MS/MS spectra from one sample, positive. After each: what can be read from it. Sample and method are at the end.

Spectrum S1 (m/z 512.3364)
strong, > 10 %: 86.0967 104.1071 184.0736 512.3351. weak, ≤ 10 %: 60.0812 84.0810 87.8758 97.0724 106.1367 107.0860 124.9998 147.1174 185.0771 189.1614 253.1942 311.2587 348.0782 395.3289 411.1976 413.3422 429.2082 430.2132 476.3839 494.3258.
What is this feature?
Composition C24H51NO8P+; not identified further. Likely class: Glycerophospholipids. Estimated probability 1.00. Retention 305 s.
Assigned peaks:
  m/z 512.3351 C24H51NO8P+ precursor
  m/z 494.3258 C24H49NO7P+ (H2O lost)
  m/z 184.0736 C5H15NO4P+
  m/z 104.1071 C5H14NO+
  m/z 86.0967 C5H12N+

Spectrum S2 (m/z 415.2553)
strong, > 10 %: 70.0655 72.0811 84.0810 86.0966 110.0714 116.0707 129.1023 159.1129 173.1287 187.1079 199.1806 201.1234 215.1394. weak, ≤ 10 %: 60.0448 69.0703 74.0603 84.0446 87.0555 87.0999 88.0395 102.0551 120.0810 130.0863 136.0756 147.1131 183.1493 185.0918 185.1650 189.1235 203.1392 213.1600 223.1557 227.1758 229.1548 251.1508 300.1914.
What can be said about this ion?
Ion C19H35N4O6+, likely [M+H]+ of C19H34N4O6; structure open. Estimated probability 0.98. Retention 156 s.
Assigned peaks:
  m/z 300.1914 C14H26N3O4+
  m/z 229.1548 C11H21N2O3+
  m/z 227.1758 C12H23N2O2+
  m/z 223.1557 C11H19N4O+
  m/z 215.1394 C10H19N2O3+
  m/z 201.1234 C9H17N2O3+
  m/z 199.1806 C11H23N2O+
  m/z 189.1235 C8H17N2O3+
  m/z 187.1079 C8H15N2O3+
  m/z 185.1650 C10H21N2O+
  m/z 173.1287 C8H17N2O2+
  m/z 159.1129 C7H15N2O2+
  m/z 120.0810 C8H10N+
  m/z 116.0707 C5H10NO2+
  m/z 110.0714 C5H8N3+
  m/z 102.0551 C4H8NO2+
  m/z 86.0966 C5H12N+
  m/z 84.0810 C5H10N+
  m/z 84.0446 C4H6NO+
  m/z 72.0811 C4H10N+
  m/z 70.0655 C4H8N+

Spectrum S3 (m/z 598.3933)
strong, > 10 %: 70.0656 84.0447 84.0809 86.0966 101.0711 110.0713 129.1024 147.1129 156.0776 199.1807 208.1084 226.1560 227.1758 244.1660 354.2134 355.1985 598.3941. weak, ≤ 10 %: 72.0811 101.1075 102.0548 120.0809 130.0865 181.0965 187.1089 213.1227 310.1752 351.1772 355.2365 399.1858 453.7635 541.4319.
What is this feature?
Ion C28H52N7O7+, likely [M+H]+ of C28H51N7O7; structure open. Estimated probability 0.97. Retention 58 s.
Assigned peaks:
  m/z 598.3941 C28H52N7O7+ precursor
  m/z 355.1985 C16H27N4O5+
  m/z 354.2134 C16H28N5O4+
  m/z 244.1660 C11H22N3O3+
  m/z 227.1758 C12H23N2O2+
  m/z 226.1560 C11H20N3O2+
  m/z 208.1084 C10H14N3O2+
  m/z 199.1807 C11H23N2O+
  m/z 181.0965 C9H13N2O2+
  m/z 156.0776 C6H10N3O2+
  m/z 147.1129 C6H15N2O2+
  m/z 130.0865 C6H12NO2+
  m/z 120.0809 C8H10N+
  m/z 110.0713 C5H8N3+
  m/z 101.1075 C5H13N2+
  m/z 101.0711 C4H9N2O+
  m/z 86.0966 C5H12N+
  m/z 84.0809 C5H10N+
  m/z 84.0447 C4H6NO+
  m/z 72.0811 C4H10N+
  m/z 70.0656 C4H8N+

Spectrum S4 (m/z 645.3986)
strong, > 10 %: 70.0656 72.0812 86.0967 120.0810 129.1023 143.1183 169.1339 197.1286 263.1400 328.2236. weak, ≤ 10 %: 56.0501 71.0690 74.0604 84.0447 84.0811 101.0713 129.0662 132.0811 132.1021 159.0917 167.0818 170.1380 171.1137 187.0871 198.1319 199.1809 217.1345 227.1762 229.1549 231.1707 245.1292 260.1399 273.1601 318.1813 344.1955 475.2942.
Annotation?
Ion C33H53N6O7+, likely [M+H]+ of C33H52N6O7; structure open. Estimated probability 0.98. Retention 238 s.
Assigned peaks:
  m/z 328.2236 C16H30N3O4+
  m/z 263.1400 C14H19N2O3+
  m/z 260.1399 C14H18N3O2+
  m/z 245.1292 C14H17N2O2+
  m/z 231.1707 C11H23N2O3+
  m/z 227.1762 C12H23N2O2+
  m/z 217.1345 C13H17N2O+
  m/z 199.1809 C11H23N2O+
  m/z 197.1286 C10H17N2O2+
  m/z 171.1137 C8H15N2O2+
  m/z 169.1339 C9H17N2O+
  m/z 159.0917 C10H11N2+
  m/z 143.1183 C7H15N2O+
  m/z 132.0811 C9H10N+
  m/z 129.0662 C5H9N2O2+
  m/z 120.0810 C8H10N+
  m/z 101.0713 C4H9N2O+
  m/z 86.0967 C5H12N+
  m/z 84.0811 C5H10N+
  m/z 84.0447 C4H6NO+
  m/z 72.0812 C4H10N+
  m/z 70.0656 C4H8N+

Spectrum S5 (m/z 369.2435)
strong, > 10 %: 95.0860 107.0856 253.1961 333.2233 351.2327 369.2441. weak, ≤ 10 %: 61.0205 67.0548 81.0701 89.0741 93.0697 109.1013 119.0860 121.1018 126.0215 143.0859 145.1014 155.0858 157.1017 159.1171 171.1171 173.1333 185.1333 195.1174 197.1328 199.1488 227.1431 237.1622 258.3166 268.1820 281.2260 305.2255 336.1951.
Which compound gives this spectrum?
Composition C24H33O3+; not identified further. Estimated probability 0.99. Retention 268 s.
Assigned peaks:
  m/z 369.2441 C24H33O3+ precursor
  m/z 351.2327 C24H31O2+ (H2O lost)
  m/z 305.2255 C23H29+ (CH2O2 + H2O lost)
  m/z 281.2260 C21H29+ (C3H4O3 lost)
  m/z 253.1961 C19H25+
  m/z 227.1431 C16H19O+
  m/z 199.1488 C15H19+
  m/z 197.1328 C15H17+
  m/z 195.1174 C15H15+
  m/z 185.1333 C14H17+
  m/z 173.1333 C13H17+
  m/z 171.1171 C13H15+
  m/z 159.1171 C12H15+
  m/z 157.1017 C12H13+
  m/z 155.0858 C12H11+
  m/z 145.1014 C11H13+
  m/z 143.0859 C11H11+
  m/z 121.1018 C9H13+
  m/z 119.0860 C9H11+
  m/z 109.1013 C8H13+
  m/z 107.0856 C8H11+
  m/z 95.0860 C7H11+
  m/z 93.0697 C7H9+
  m/z 81.0701 C6H9+
  m/z 67.0548 C5H7+

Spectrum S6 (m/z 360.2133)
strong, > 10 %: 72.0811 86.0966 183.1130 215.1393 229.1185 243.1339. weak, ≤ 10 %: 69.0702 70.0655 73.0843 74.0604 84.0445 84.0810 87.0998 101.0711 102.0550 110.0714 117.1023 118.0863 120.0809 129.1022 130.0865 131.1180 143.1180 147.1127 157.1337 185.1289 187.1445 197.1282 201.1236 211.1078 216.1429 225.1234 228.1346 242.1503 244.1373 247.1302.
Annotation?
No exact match. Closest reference: Leu-Glu, CC(C)CC(N)C(=O)NC(CCC(=O)O)C(=O)O ([M+H]+ 261.1445), shifted by +99.0684 (+C5H9NO). Ion C16H30N3O6+, neutral C16H29N3O6. Treat the relationship as a lead only. Retention 134 s.
Assigned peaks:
  m/z 247.1302 C10H19N2O5+
  m/z 243.1339 C11H19N2O4+
  m/z 229.1185 C10H17N2O4+
  m/z 215.1393 C10H19N2O3+
  m/z 201.1236 C9H17N2O3+
  m/z 183.1130 C9H15N2O2+
  m/z 147.1127 C6H15N2O2+
  m/z 143.1180 C7H15N2O+
  m/z 130.0865 C6H12NO2+
  m/z 118.0863 C5H12NO2+
  m/z 110.0714 C5H8N3+
  m/z 102.0550 C4H8NO2+
  m/z 86.0966 C5H12N+
  m/z 84.0810 C5H10N+
  m/z 84.0445 C4H6NO+
  m/z 72.0811 C4H10N+
  m/z 70.0655 C4H8N+
  m/z 69.0702 C5H9+

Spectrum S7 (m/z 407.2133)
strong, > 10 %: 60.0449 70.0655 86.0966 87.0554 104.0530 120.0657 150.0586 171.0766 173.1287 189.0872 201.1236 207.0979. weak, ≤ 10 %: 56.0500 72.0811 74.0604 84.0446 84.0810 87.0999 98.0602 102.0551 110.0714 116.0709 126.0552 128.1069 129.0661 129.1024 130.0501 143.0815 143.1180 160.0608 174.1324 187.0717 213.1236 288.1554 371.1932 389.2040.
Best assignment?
Ion C16H31N4O8+, likely [M+H]+ of C16H30N4O8; structure open. Likely class: Polypeptides. Estimated probability 0.95. Retention 30 s.
Assigned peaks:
  m/z 288.1554 C12H22N3O5+
  m/z 213.1236 C10H17N2O3+
  m/z 207.0979 C7H15N2O5+
  m/z 201.1236 C9H17N2O3+
  m/z 189.0872 C7H13N2O4+
  m/z 173.1287 C8H17N2O2+
  m/z 171.0766 C7H11N2O3+
  m/z 130.0501 C5H8NO3+
  m/z 128.1069 C7H14NO+
  m/z 126.0552 C6H8NO2+
  m/z 120.0657 C4H10NO3+
  m/z 116.0709 C5H10NO2+
  m/z 110.0714 C5H8N3+
  m/z 102.0551 C4H8NO2+
  m/z 87.0554 C3H7N2O+
  m/z 86.0966 C5H12N+
  m/z 84.0810 C5H10N+
  m/z 84.0446 C4H6NO+
  m/z 74.0604 C3H8NO+
  m/z 72.0811 C4H10N+
  m/z 70.0655 C4H8N+
  m/z 60.0449 C2H6NO+
  m/z 56.0500 C3H6N+
Ranked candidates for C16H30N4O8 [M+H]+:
  CC(C)CC(NC(=O)C(N)CO)C(=O)NC(CO)C(=O)NC(C(=O)O)C(C)O (in silico): 0.12
  something else: 0.88

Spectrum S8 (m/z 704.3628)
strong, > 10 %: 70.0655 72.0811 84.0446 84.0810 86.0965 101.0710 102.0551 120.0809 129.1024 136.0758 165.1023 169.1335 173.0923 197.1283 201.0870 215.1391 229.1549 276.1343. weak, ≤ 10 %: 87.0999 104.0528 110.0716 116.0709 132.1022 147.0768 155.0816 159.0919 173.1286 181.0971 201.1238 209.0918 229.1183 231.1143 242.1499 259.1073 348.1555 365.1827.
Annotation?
Ion C33H50N7O10+, likely [M+H]+ of C33H49N7O10; structure open. Estimated probability 0.97. Retention 184 s.
Assigned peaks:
  m/z 365.1827 C17H25N4O5+
  m/z 348.1555 C17H22N3O5+
  m/z 276.1343 C14H18N3O3+
  m/z 259.1073 C14H15N2O3+
  m/z 242.1499 C11H20N3O3+
  m/z 229.1549 C11H21N2O3+
  m/z 229.1183 C10H17N2O4+
  m/z 215.1391 C10H19N2O3+
  m/z 209.0918 C10H13N2O3+
  m/z 201.1238 C9H17N2O3+
  m/z 201.0870 C8H13N2O4+
  m/z 197.1283 C10H17N2O2+
  m/z 181.0971 C9H13N2O2+
  m/z 173.1286 C8H17N2O2+
  m/z 173.0923 C7H13N2O3+
  m/z 169.1335 C9H17N2O+
  m/z 165.1023 C9H13N2O+
  m/z 159.0919 C10H11N2+
  m/z 155.0816 C7H11N2O2+
  m/z 147.0768 C5H11N2O3+
  m/z 136.0758 C8H10NO+
  m/z 132.1022 C6H14NO2+
  m/z 120.0809 C8H10N+
  m/z 116.0709 C5H10NO2+
  m/z 110.0716 C5H8N3+
  m/z 102.0551 C4H8NO2+
  m/z 101.0710 C4H9N2O+
  m/z 86.0965 C5H12N+
  m/z 84.0810 C5H10N+
  m/z 84.0446 C4H6NO+
  m/z 72.0811 C4H10N+
  m/z 70.0655 C4H8N+

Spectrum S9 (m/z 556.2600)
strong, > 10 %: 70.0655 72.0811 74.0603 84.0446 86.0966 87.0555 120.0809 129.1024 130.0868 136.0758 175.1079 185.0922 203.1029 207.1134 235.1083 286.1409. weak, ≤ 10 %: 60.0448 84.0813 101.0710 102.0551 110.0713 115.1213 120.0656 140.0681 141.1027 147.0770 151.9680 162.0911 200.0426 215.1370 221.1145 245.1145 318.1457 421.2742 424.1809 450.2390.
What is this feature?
Ion C24H38N5O10+, likely [M+H]+ of C24H37N5O10; structure open. Estimated probability 0.96. Retention 80 s.
Assigned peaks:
  m/z 318.1457 C16H20N3O4+
  m/z 286.1409 C12H20N3O5+
  m/z 245.1145 C10H17N2O5+
  m/z 235.1083 C12H15N2O3+
  m/z 221.1145 C8H17N2O5+
  m/z 207.1134 C11H15N2O2+
  m/z 203.1029 C8H15N2O4+
  m/z 185.0922 C8H13N2O3+
  m/z 175.1079 C7H15N2O3+
  m/z 162.0911 C10H12NO+
  m/z 147.0770 C5H11N2O3+
  m/z 141.1027 C7H13N2O+
  m/z 136.0758 C8H10NO+
  m/z 130.0868 C6H12NO2+
  m/z 120.0809 C8H10N+
  m/z 120.0656 C4H10NO3+
  m/z 110.0713 C5H8N3+
  m/z 102.0551 C4H8NO2+
  m/z 101.0710 C4H9N2O+
  m/z 87.0555 C3H7N2O+
  m/z 86.0966 C5H12N+
  m/z 84.0813 C5H10N+
  m/z 84.0446 C4H6NO+
  m/z 74.0603 C3H8NO+
  m/z 72.0811 C4H10N+
  m/z 70.0655 C4H8N+
  m/z 60.0448 C2H6NO+
Ranked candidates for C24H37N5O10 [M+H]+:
  CC(O)C(NC(=O)C(NC(=O)C(NC(=O)C(Cc1ccccc1)NC(=O)C(N)CO)C(C)O)C(C)O)C(=O)O: 0.50
  CC(NC(=O)C(N)Cc1ccc(O)cc1)C(=O)NC(C(=O)NC(C(=O)NC(C(=O)O)C(C)O)C(C)O)C(C)O (in silico): 0.04
  something else: 0.46

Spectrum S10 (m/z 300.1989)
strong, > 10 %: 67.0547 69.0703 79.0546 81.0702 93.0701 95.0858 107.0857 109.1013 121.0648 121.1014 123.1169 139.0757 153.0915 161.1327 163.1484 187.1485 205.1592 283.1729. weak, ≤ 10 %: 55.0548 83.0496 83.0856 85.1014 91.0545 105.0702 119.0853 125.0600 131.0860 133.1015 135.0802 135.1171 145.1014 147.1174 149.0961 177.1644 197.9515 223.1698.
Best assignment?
Composition C16H30NO2S+; not identified further. Estimated probability 0.93. Retention 288 s.
Assigned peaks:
  m/z 283.1729 C16H27O2S+ (NH3 lost)
  m/z 223.1698 C14H23O2+ (C2H7NS lost)
  m/z 205.1592 C14H21O+ (C2H9NOS lost)
  m/z 187.1485 C14H19+
  m/z 177.1644 C13H21+
  m/z 163.1484 C12H19+
  m/z 161.1327 C12H17+
  m/z 153.0915 C9H13O2+
  m/z 149.0961 C10H13O+
  m/z 147.1174 C11H15+
  m/z 145.1014 C11H13+
  m/z 139.0757 C8H11O2+
  m/z 135.1171 C10H15+
  m/z 135.0802 C9H11O+
  m/z 133.1015 C10H13+
  m/z 131.0860 C10H11+
  m/z 125.0600 C7H9O2+
  m/z 123.1169 C9H15+
  m/z 121.1014 C9H13+
  m/z 121.0648 C8H9O+
  m/z 119.0853 C9H11+
  m/z 109.1013 C8H13+
  m/z 107.0857 C8H11+
  m/z 105.0702 C8H9+
  m/z 95.0858 C7H11+
  m/z 93.0701 C7H9+
  m/z 91.0545 C7H7+
  m/z 85.1014 C6H13+
  m/z 83.0856 C6H11+
  m/z 83.0496 C5H7O+
  m/z 81.0702 C6H9+
  m/z 79.0546 C6H7+
  m/z 69.0703 C5H9+
  m/z 67.0547 C5H7+
  m/z 55.0548 C4H7+

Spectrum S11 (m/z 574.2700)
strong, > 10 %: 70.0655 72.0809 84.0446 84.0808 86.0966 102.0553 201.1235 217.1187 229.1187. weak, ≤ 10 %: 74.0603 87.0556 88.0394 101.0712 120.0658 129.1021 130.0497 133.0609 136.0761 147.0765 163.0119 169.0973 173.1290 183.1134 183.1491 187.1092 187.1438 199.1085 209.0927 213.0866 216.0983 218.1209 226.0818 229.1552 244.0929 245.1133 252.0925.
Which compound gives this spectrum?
Composition C24H40N5O11+; not identified further. Estimated probability 0.91. Retention 91 s.
Assigned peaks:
  m/z 245.1133 C10H17N2O5+
  m/z 244.0929 C9H14N3O5+
  m/z 229.1552 C11H21N2O3+
  m/z 229.1187 C10H17N2O4+
  m/z 226.0818 C9H12N3O4+
  m/z 217.1187 C9H17N2O4+
  m/z 216.0983 C8H14N3O4+
  m/z 201.1235 C9H17N2O3+
  m/z 199.1085 C9H15N2O3+
  m/z 183.1134 C9H15N2O2+
  m/z 147.0765 C5H11N2O3+
  m/z 133.0609 C4H9N2O3+
  m/z 120.0658 C4H10NO3+
  m/z 102.0553 C4H8NO2+
  m/z 101.0712 C4H9N2O+
  m/z 88.0394 C3H6NO2+
  m/z 86.0966 C5H12N+
  m/z 84.0808 C5H10N+
  m/z 84.0446 C4H6NO+
  m/z 74.0603 C3H8NO+
  m/z 72.0809 C4H10N+
  m/z 70.0655 C4H8N+

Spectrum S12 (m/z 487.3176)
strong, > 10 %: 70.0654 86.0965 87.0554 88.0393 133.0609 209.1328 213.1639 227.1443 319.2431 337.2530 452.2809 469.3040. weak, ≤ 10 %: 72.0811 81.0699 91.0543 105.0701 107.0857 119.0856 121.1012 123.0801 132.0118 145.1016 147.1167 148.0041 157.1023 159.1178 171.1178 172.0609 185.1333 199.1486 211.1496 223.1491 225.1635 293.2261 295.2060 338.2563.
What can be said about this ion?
Composition C28H43N2O5+; not identified further. Likely class: Steroids and steroid derivatives. Estimated probability 0.99. Retention 254 s.
Assigned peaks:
  m/z 452.2809 C28H38NO4+ (H2O + NH3 lost)
  m/z 337.2530 C24H33O+
  m/z 319.2431 C24H31+
  m/z 295.2060 C21H27O+
  m/z 293.2261 C22H29+
  m/z 227.1443 C16H19O+
  m/z 225.1635 C17H21+
  m/z 223.1491 C17H19+
  m/z 213.1639 C16H21+
  m/z 209.1328 C16H17+
  m/z 199.1486 C15H19+
  m/z 185.1333 C14H17+
  m/z 172.0609 C7H10NO4+
  m/z 171.1178 C13H15+
  m/z 159.1178 C12H15+
  m/z 157.1023 C12H13+
  m/z 147.1167 C11H15+
  m/z 145.1016 C11H13+
  m/z 133.0609 C4H9N2O3+
  m/z 123.0801 C8H11O+
  m/z 121.1012 C9H13+
  m/z 119.0856 C9H11+
  m/z 107.0857 C8H11+
  m/z 105.0701 C8H9+
  m/z 91.0543 C7H7+
  m/z 88.0393 C3H6NO2+
  m/z 87.0554 C3H7N2O+
  m/z 86.0965 C5H12N+
  m/z 81.0699 C6H9+
  m/z 72.0811 C4H10N+
  m/z 70.0654 C4H8N+

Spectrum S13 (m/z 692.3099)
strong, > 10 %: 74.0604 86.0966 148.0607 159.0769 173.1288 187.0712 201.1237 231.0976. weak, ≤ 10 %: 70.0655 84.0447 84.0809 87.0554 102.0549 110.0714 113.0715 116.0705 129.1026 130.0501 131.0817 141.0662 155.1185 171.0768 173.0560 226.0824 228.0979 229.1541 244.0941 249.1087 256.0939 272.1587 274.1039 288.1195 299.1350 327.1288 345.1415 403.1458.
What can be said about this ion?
Ion C27H46N7O14+, likely [M+H]+ of C27H45N7O14; structure open. Likely class: Polypeptides. Estimated probability 0.94. Retention 56 s.
Assigned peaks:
  m/z 231.0976 C9H15N2O5+
  m/z 228.0979 C9H14N3O4+
  m/z 201.1237 C9H17N2O3+
  m/z 187.0712 C7H11N2O4+
  m/z 173.1288 C8H17N2O2+
  m/z 159.0769 C6H11N2O3+
  m/z 148.0607 C5H10NO4+
  m/z 141.0662 C6H9N2O2+
  m/z 131.0817 C5H11N2O2+
  m/z 102.0549 C4H8NO2+
  m/z 87.0554 C3H7N2O+
  m/z 86.0966 C5H12N+
  m/z 84.0809 C5H10N+
  m/z 74.0604 C3H8NO+

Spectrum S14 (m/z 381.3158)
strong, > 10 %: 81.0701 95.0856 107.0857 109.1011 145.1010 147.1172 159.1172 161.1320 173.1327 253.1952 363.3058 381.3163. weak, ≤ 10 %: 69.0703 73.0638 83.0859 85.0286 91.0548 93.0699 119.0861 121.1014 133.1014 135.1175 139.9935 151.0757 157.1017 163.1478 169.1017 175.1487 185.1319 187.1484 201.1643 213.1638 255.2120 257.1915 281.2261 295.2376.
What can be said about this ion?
Composition C27H41O+; not identified further. Likely class: Steroids and steroid derivatives. Estimated probability 1.00. Retention 264 s.
Assigned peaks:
  m/z 381.3163 C27H41O+ precursor
  m/z 363.3058 C27H39+ (H2O lost)
  m/z 281.2261 C21H29+
  m/z 255.2120 C19H27+
  m/z 253.1952 C19H25+
  m/z 213.1638 C16H21+
  m/z 201.1643 C15H21+
  m/z 187.1484 C14H19+
  m/z 185.1319 C14H17+
  m/z 175.1487 C13H19+
  m/z 173.1327 C13H17+
  m/z 169.1017 C13H13+
  m/z 163.1478 C12H19+
  m/z 161.1320 C12H17+
  m/z 159.1172 C12H15+
  m/z 157.1017 C12H13+
  m/z 147.1172 C11H15+
  m/z 145.1010 C11H13+
  m/z 135.1175 C10H15+
  m/z 133.1014 C10H13+
  m/z 121.1014 C9H13+
  m/z 119.0861 C9H11+
  m/z 109.1011 C8H13+
  m/z 107.0857 C8H11+
  m/z 95.0856 C7H11+
  m/z 93.0699 C7H9+
  m/z 91.0548 C7H7+
  m/z 83.0859 C6H11+
  m/z 81.0701 C6H9+
  m/z 69.0703 C5H9+

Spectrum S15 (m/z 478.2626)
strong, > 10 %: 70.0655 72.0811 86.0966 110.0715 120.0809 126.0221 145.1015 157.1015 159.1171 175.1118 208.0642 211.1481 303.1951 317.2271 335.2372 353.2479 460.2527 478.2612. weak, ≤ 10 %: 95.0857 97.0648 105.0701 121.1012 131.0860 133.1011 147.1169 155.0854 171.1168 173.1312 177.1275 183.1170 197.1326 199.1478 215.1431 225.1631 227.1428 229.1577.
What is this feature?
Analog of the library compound (CC(CCC(=O)NCCS(=O)(=O)O)C1CCC2C3C=CC4CC(=O)CCC4(C)C3CC(O)C12C); mass difference -18.0106, -H2O. Ion formula C26H40NO5S+. The scaffold is a hypothesis. Retention 211 s.
Assigned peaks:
  m/z 478.2612 C26H40NO5S+ precursor
  m/z 460.2527 C26H38NO4S+ (H2O lost)
  m/z 353.2479 C24H33O2+
  m/z 335.2372 C24H31O+
  m/z 317.2271 C24H29+
  m/z 227.1428 C16H19O+
  m/z 225.1631 C17H21+
  m/z 215.1431 C15H19O+
  m/z 211.1481 C16H19+
  m/z 208.0642 C7H14NO4S+
  m/z 199.1478 C15H19+
  m/z 197.1326 C15H17+
  m/z 183.1170 C14H15+
  m/z 175.1118 C12H15O+
  m/z 171.1168 C13H15+
  m/z 159.1171 C12H15+
  m/z 157.1015 C12H13+
  m/z 147.1169 C11H15+
  m/z 145.1015 C11H13+
  m/z 133.1011 C10H13+
  m/z 131.0860 C10H11+
  m/z 126.0221 C2H8NO3S+
  m/z 121.1012 C9H13+
  m/z 105.0701 C8H9+
  m/z 95.0857 C7H11+
  m/z 86.0966 C5H12N+
  m/z 70.0655 C4H8N+

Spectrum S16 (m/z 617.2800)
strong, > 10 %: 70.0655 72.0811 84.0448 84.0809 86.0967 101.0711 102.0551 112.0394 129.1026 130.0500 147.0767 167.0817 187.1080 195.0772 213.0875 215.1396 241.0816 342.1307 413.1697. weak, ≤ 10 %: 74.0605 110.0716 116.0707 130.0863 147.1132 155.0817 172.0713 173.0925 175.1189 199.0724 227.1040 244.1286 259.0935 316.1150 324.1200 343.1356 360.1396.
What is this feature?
Ion C25H41N6O12+, likely [M+H]+ of C25H40N6O12; structure open. Likely class: Polypeptides. Estimated probability 0.94. Retention 49 s.
Assigned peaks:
  m/z 413.1697 C22H25N2O6+
  m/z 360.1396 C14H22N3O8+
  m/z 342.1307 C14H20N3O7+
  m/z 324.1200 C14H18N3O6+
  m/z 316.1150 C12H18N3O7+
  m/z 244.1286 C10H18N3O4+
  m/z 241.0816 C10H13N2O5+
  m/z 227.1040 C11H11N6+
  m/z 215.1396 C10H19N2O3+
  m/z 213.0875 C9H13N2O4+
  m/z 195.0772 C9H11N2O3+
  m/z 187.1080 C8H15N2O3+
  m/z 175.1189 C6H15N4O2+
  m/z 173.0925 C7H13N2O3+
  m/z 172.0713 C6H10N3O3+
  m/z 167.0817 C8H11N2O2+
  m/z 155.0817 C7H11N2O2+
  m/z 147.1132 C6H15N2O2+
  m/z 147.0767 C5H11N2O3+
  m/z 130.0863 C6H12NO2+
  m/z 130.0500 C5H8NO3+
  m/z 116.0707 C5H10NO2+
  m/z 112.0394 C5H6NO2+
  m/z 110.0716 C5H8N3+
  m/z 102.0551 C4H8NO2+
  m/z 101.0711 C4H9N2O+
  m/z 86.0967 C5H12N+
  m/z 84.0809 C5H10N+
  m/z 84.0448 C4H6NO+
  m/z 74.0605 C3H8NO+
  m/z 72.0811 C4H10N+
  m/z 70.0655 C4H8N+
Ranked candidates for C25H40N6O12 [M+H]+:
  CC(=O)NC(CO)C(=O)NC(CCC(=O)O)C(=O)NC(C(=O)NC(C)C(=O)N1CCCC1C(=O)NC(C)C(=O)O)C(C)O (in silico): 0.12
  something else: 0.88

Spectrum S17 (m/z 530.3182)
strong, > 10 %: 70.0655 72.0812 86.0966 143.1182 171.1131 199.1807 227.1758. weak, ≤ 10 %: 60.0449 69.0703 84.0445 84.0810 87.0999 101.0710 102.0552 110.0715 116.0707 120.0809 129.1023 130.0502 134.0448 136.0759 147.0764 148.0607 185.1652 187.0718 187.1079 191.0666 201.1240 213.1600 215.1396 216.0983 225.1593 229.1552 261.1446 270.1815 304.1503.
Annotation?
Ion C24H44N5O8+, likely [M+H]+ of C24H43N5O8; structure open. Estimated probability 0.97. Retention 166 s.
Assigned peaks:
  m/z 304.1503 C12H22N3O6+
  m/z 270.1815 C13H24N3O3+
  m/z 261.1446 C11H21N2O5+
  m/z 227.1758 C12H23N2O2+
  m/z 213.1600 C11H21N2O2+
  m/z 199.1807 C11H23N2O+
  m/z 185.1652 C10H21N2O+
  m/z 171.1131 C8H15N2O2+
  m/z 143.1182 C7H15N2O+
  m/z 86.0966 C5H12N+
  m/z 72.0812 C4H10N+
  m/z 70.0655 C4H8N+

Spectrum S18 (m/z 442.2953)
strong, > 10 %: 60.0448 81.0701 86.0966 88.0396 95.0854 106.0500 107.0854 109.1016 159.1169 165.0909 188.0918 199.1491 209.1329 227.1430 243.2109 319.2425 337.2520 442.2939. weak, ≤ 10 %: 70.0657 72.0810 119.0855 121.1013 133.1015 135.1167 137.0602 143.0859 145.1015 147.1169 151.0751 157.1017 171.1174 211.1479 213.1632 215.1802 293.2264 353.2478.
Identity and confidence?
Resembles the [M+H-2H2O]+ spectrum of Ser-CDCA (CC(CCC(=O)NC(CO)C(=O)O)C1CCC2C3C(O)CC4CC(O)CCC4(C)C3CCC12C, m/z 444.3108); the precursor differs by -H2. That gives C27H40NO4+. Treat the relationship as a lead only. Retention 262 s.
Assigned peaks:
  m/z 442.2939 C27H40NO4+ precursor
  m/z 337.2520 C24H33O+
  m/z 319.2425 C24H31+
  m/z 243.2109 C18H27+
  m/z 227.1430 C16H19O+
  m/z 215.1802 C16H23+
  m/z 213.1632 C16H21+
  m/z 211.1479 C16H19+
  m/z 209.1329 C16H17+
  m/z 199.1491 C15H19+
  m/z 188.0918 C8H14NO4+
  m/z 171.1174 C13H15+
  m/z 159.1169 C12H15+
  m/z 157.1017 C12H13+
  m/z 147.1169 C11H15+
  m/z 145.1015 C11H13+
  m/z 143.0859 C11H11+
  m/z 135.1167 C10H15+
  m/z 133.1015 C10H13+
  m/z 121.1013 C9H13+
  m/z 119.0855 C9H11+
  m/z 109.1016 C8H13+
  m/z 107.0854 C8H11+
  m/z 106.0500 C3H8NO3+
  m/z 95.0854 C7H11+
  m/z 88.0396 C3H6NO2+
  m/z 81.0701 C6H9+

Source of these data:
Source: Mus musculus
MS platform: Q Exactive
Study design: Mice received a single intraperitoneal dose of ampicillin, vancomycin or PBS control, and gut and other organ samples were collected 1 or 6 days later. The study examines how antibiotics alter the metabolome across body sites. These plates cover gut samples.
Sample: extract: methanol-water (1:1); method: reverse phase C18, positive ESI, Q Exactive; material: duodenum
Study: ABX 3D Mouse Plates 1-16
Keywords: 3DMouse
MassIVE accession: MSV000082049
